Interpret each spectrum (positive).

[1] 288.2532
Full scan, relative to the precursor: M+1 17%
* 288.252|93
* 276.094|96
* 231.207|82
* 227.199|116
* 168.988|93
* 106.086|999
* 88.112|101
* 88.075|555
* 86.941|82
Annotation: [M+H]+ of C16H33NO3: Lauryl diethanolamide, CCCCCCCCCCCC(=O)N(CCO)CCO, or an isomer much like it. Likely class: Fatty Acyls. Estimated probability 0.97. It comes off at 20.8 min. Energy setting: 30.
Possible structures for C16H33NO3 [M+H]+ (probability): Lauryl diethanolamide, CCCCCCCCCCCC(=O)N(CCO)CCO: 16% | something else: 84%
Annotated peaks: 288.252 C16H34NO3+ precursor | 227.199 C14H27O2+ loss of C2H7NO | 106.086 C4H12NO2+ | 88.112 C5H14N+ | 88.075 C4H10NO+

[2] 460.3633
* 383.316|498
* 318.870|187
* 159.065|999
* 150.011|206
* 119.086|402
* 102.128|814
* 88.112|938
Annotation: The ion is C25H50NO6+. Estimated probability 0.96. It comes off at 20.8 min. Energy setting: 30.
Annotated peaks: 383.316 C23H43O4+ loss of C2H7NO2 | 159.065 C7H11O4+ | 119.086 C9H11+

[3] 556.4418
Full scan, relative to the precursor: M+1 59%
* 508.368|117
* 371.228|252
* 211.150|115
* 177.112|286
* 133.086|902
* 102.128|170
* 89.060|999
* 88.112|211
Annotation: The ion is C28H62NO9+. Likely class: Organooxygen compounds. Estimated probability 1.00. It comes off at 20.8 min. Energy setting: 30.
Annotated peaks: 371.228 C16H35O9+ | 177.112 C8H17O4+ | 133.086 C6H13O3+ | 89.060 C4H9O2+

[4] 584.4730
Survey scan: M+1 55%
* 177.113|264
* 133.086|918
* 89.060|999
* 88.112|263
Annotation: The ion is C30H66NO9+. Likely class: Organooxygen compounds. Estimated probability 0.97. It comes off at 20.8 min. Energy setting: 30.
Annotated peaks: 177.113 C8H17O4+ | 133.086 C6H13O3+ | 89.060 C4H9O2+

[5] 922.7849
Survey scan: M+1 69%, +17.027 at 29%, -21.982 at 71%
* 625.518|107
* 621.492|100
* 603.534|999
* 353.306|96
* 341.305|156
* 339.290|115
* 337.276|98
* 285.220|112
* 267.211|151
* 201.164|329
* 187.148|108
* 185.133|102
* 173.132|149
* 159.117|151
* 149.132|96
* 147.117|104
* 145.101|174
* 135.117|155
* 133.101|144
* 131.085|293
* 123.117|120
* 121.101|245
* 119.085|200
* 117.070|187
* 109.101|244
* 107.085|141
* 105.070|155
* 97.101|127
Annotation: [M+NH4]+ of TG 56:7, C59H100O6 (rule-based lipid annotation). It comes off at 20.8 min. Energy setting: 30.
Annotated peaks: 625.518 C41H69O4+ | 603.534 C39H71O4+ | 341.305 C21H41O3+ | 339.290 C21H39O3+ | 285.220 C20H29O+ | 267.211 C20H27+ | 201.164 C15H21+ | 187.148 C14H19+ | 185.133 C14H17+ | 173.132 C13H17+ | 159.117 C12H15+ | 149.132 C11H17+ | 147.117 C11H15+ | 145.101 C11H13+ | 135.117 C10H15+ | 133.101 C10H13+ | 131.085 C10H11+ | 123.117 C9H15+ | 121.101 C9H13+ | 119.085 C9H11+ | 117.070 C9H9+ | 109.101 C8H13+ | 107.085 C8H11+ | 105.070 C8H9+ | 97.101 C7H13+

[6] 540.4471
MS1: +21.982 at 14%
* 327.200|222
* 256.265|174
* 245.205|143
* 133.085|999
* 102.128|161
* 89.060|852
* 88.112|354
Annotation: The ion is C28H62NO8+. Likely class: Organooxygen compounds. Estimated probability 0.98. It comes off at 20.8 min. Energy setting: 30.
Annotated peaks: 327.200 C14H31O8+

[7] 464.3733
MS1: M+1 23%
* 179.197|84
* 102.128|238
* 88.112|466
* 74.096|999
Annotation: The ion is C28H50NO4+. Estimated probability 0.98. It comes off at 20.8 min. Energy setting: 30.
Annotated peaks: 102.128 C6H16N+ | 88.112 C5H14N+ | 74.096 C4H12N+

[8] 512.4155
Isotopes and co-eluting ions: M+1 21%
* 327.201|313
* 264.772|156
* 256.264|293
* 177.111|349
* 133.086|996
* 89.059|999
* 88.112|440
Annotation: The ion is C26H58NO8+. Likely class: Organooxygen compounds. Estimated probability 0.99. It comes off at 20.8 min. Energy setting: 30.
Annotated peaks: 327.201 C14H31O8+ | 177.111 C8H17O4+ | 133.086 C6H13O3+ | 89.059 C4H9O2+

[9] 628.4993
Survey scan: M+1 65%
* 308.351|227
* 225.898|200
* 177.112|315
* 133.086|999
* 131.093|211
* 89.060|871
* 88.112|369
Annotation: The ion is C32H70NO10+. Likely class: Organooxygen compounds. Estimated probability 0.96. It comes off at 20.8 min. Energy setting: 30.
Annotated peaks: 177.112 C8H17O4+ | 133.086 C6H13O3+ | 89.060 C4H9O2+

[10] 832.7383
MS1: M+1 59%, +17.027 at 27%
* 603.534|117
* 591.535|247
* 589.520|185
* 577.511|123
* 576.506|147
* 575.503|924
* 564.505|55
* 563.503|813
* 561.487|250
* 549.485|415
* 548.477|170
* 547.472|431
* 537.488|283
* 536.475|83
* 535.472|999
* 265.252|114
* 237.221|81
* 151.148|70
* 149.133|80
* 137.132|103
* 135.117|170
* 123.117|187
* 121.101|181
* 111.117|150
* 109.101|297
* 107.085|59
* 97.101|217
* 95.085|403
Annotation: Lipid: TG 49:3 (C52H94O6, [M+NH4]+). Sum composition; the individual chains are not resolved. It comes off at 20.8 min. Energy setting: 30.
Annotated peaks: 603.534 C39H71O4+ | 591.535 C38H71O4+ | 575.503 C37H67O4+ | 563.503 C36H67O4+ | 561.487 C36H65O4+ | 547.472 C35H63O4+ | 537.488 C34H65O4+ | 535.472 C34H63O4+ | 265.252 C18H33O+ | 237.221 C16H29O+ | 151.148 C11H19+ | 149.133 C11H17+ | 137.132 C10H17+ | 135.117 C10H15+ | 123.117 C9H15+ | 121.101 C9H13+ | 111.117 C8H15+ | 109.101 C8H13+ | 107.085 C8H11+ | 97.101 C7H13+ | 95.085 C7H11+

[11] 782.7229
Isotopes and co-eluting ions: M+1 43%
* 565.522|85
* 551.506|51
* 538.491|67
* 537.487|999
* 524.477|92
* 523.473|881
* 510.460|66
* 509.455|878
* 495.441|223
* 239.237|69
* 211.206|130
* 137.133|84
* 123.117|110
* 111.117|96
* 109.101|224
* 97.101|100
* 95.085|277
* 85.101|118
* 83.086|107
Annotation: triacylglycerol; TG 45:0; C48H92O6; [M+NH4]+. It comes off at 20.8 min. Energy setting: 30.
Annotated peaks: 537.487 C34H65O4+ | 523.473 C33H63O4+ | 509.455 C32H61O4+ | 495.441 C31H59O4+ | 239.237 C16H31O+ | 211.206 C14H27O+ | 137.133 C10H17+ | 123.117 C9H15+ | 111.117 C8H15+ | 109.101 C8H13+ | 97.101 C7H13+ | 95.085 C7H11+ | 85.101 C6H13+ | 83.086 C6H11+

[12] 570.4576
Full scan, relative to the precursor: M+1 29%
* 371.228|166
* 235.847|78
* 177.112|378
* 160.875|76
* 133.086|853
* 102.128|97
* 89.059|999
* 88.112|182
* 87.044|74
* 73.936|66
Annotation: Ion C29H64NO9+, likely [M+NH4]+ of C29H60O9; structure open. Likely class: Organooxygen compounds. Estimated probability 0.94. It comes off at 20.8 min. Energy setting: 30.
Possible structures for C29H60O9 [M+NH4]+ (probability): CCCCCCCCCCCC(C)OCCOCCOCCOCCOCCOCCOCCOCCO: 26% | CCCCCCCCCCCCCOCCOCCOCCOCCOCCOCCOCCOCCO: 14% | CCCCCCCCCCC(CC)OCCOCCOCCOCCOCCOCCOCCOCCO (in silico): 4% | CCCCCCC(CCCCCC)OCCOCCOCCOCCOCCOCCOCCOCCO (in silico): 3% | something else: 53%
Annotated peaks: 371.228 C16H35O9+ | 177.112 C8H17O4+ | 133.086 C6H13O3+ | 89.059 C4H9O2+ | 87.044 C4H7O2+

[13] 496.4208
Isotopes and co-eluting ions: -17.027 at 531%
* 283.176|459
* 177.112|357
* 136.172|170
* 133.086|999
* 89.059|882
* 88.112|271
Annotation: The ion is C26H58NO7+. Likely class: Organooxygen compounds. Estimated probability 0.92. It comes off at 20.8 min. Energy setting: 30.

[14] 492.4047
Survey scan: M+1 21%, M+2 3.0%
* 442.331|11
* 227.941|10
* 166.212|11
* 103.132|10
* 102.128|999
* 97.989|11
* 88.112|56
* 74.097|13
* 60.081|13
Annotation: Best ion formula, uncertain: C30H54NO4+. Estimated probability 0.65. It comes off at 20.8 min. Energy setting: 30.
Annotated peaks: 102.128 C6H16N+ | 88.112 C5H14N+

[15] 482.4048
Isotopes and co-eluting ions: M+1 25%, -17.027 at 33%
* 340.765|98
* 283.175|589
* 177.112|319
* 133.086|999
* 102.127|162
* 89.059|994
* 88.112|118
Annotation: Ion C25H56NO7+, likely [M+NH4]+ of C25H52O7; structure open. Likely class: Organooxygen compounds. Estimated probability 0.93. It comes off at 20.8 min. Energy setting: 30.
Possible structures for C25H52O7 [M+NH4]+ (probability): CCCCCCCCCCCCCOCCOCCOCCOCCOCCOCCO: 28% | CCCCCCCCCCCC(C)OCCOCCOCCOCCOCCOCCO (in silico): 6% | something else: 66%
Annotated peaks: 283.175 C12H27O7+

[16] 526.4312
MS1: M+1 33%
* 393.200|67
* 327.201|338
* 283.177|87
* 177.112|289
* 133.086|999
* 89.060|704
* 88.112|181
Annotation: Ion C27H60NO8+, likely [M+NH4]+ of C27H56O8; structure open. Likely class: Organooxygen compounds. Estimated probability 0.97. It comes off at 20.8 min. Energy setting: 30.
Possible structures for C27H56O8 [M+NH4]+ (probability): CCCCCCCCCCCCCOCCOCCOCCOCCOCCOCCOCCO: 19% | CCCCCCCCCCCC(C)OCCOCCOCCOCCOCCOCCOCCO (in silico): 10% | something else: 71%
Annotated peaks: 327.201 C14H31O8+

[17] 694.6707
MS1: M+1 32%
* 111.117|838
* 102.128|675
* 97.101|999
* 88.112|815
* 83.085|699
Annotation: Best ion formula, uncertain: C44H88NO4+. Estimated probability 0.67. It comes off at 20.8 min. Energy setting: 30.
Annotated peaks: 111.117 C8H15+ | 97.101 C7H13+ | 83.085 C6H11+

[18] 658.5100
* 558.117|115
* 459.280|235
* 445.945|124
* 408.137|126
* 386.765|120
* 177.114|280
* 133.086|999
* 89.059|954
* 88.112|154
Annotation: The ion is C33H72NO11+. Likely class: Organooxygen compounds. Estimated probability 0.97. It comes off at 20.8 min. Energy setting: 30.
Annotated peaks: 459.280 C20H43O11+ | 177.114 C11H15NO+• | 133.086 C6H13O3+ | 89.059 C4H9O2+

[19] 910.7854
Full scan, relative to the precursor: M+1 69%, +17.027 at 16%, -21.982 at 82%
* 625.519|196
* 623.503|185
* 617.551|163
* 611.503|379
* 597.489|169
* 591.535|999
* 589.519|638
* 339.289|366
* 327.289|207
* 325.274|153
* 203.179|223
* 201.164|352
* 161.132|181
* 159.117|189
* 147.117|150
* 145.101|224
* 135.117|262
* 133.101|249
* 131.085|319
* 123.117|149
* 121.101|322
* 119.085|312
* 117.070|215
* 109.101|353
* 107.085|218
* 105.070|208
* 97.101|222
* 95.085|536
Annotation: [M+NH4]+ of TG 55:6, C58H100O6 (rule-based lipid annotation). It comes off at 20.8 min. Energy setting: 30.
Annotated peaks: 625.519 C41H69O4+ | 623.503 C41H67O4+ | 617.551 C40H73O4+ | 611.503 C40H67O4+ | 591.535 C38H71O4+ | 589.519 C38H69O4+ | 339.289 C21H39O3+ | 327.289 C20H39O3+ | 325.274 C20H37O3+ | 203.179 C15H23+ | 201.164 C15H21+ | 161.132 C12H17+ | 159.117 C12H15+ | 147.117 C11H15+ | 145.101 C11H13+ | 135.117 C10H15+ | 133.101 C10H13+ | 131.085 C10H11+ | 123.117 C9H15+ | 121.101 C9H13+ | 119.085 C9H11+ | 117.070 C9H9+ | 109.101 C8H13+ | 107.085 C8H11+ | 105.070 C8H9+ | 97.101 C7H13+ | 95.085 C7H11+

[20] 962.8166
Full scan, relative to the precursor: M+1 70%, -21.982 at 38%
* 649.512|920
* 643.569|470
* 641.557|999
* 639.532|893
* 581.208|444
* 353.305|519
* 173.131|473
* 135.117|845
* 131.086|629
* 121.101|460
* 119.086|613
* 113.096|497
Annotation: The ion is C62H108NO6+. Likely class: Glycerolipids. Estimated probability 1.00. It comes off at 20.9 min. Energy setting: 30.
Annotated peaks: 643.569 C45H73NO+• | 639.532 C42H71O4+ | 353.305 C22H41O3+ | 173.131 C13H17+ | 135.117 C10H15+ | 131.086 C10H11+ | 121.101 C9H13+ | 119.086 C9H11+ | 113.096 C7H13O+

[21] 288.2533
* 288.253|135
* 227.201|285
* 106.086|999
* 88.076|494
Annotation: [M+H]+ of C16H33NO3: Lauryl diethanolamide, CCCCCCCCCCCC(=O)N(CCO)CCO, or an isomer much like it. Likely class: Fatty Acyls. Estimated probability 0.99. It comes off at 20.9 min. Energy setting: 30.
Possible structures for C16H33NO3 [M+H]+ (probability): Lauryl diethanolamide, CCCCCCCCCCCC(=O)N(CCO)CCO: 16% | something else: 84%
Annotated peaks: 288.253 C16H34NO3+ precursor | 227.201 C14H27O2+ loss of C2H7NO | 106.086 C4H12NO2+ | 88.076 C4H10NO+

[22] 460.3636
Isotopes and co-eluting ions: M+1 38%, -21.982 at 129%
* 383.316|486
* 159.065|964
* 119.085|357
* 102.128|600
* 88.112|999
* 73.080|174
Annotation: The ion is C25H50NO6+. Estimated probability 0.96. It comes off at 20.9 min. Energy setting: 30.
Annotated peaks: 159.065 C7H11O4+ | 119.085 C9H11+

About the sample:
Organism or sample type: Caenorhabditis elegans
Mass spectrometer: Thermo Orbitrap ID-X Tribrid
Sample: method: positive mode lipidomics, C18; time: day 1 adult; genotype: osm-8(dr170) mutant; material: whole worms (day 1 adults); medium: NGM plates with OP50, 51 mM NaCl; chromatography: Reversed phase; Thermo Accucore Vanquish C18+ UHPLC (100 x 2.1mm, 1.5um)
Dataset: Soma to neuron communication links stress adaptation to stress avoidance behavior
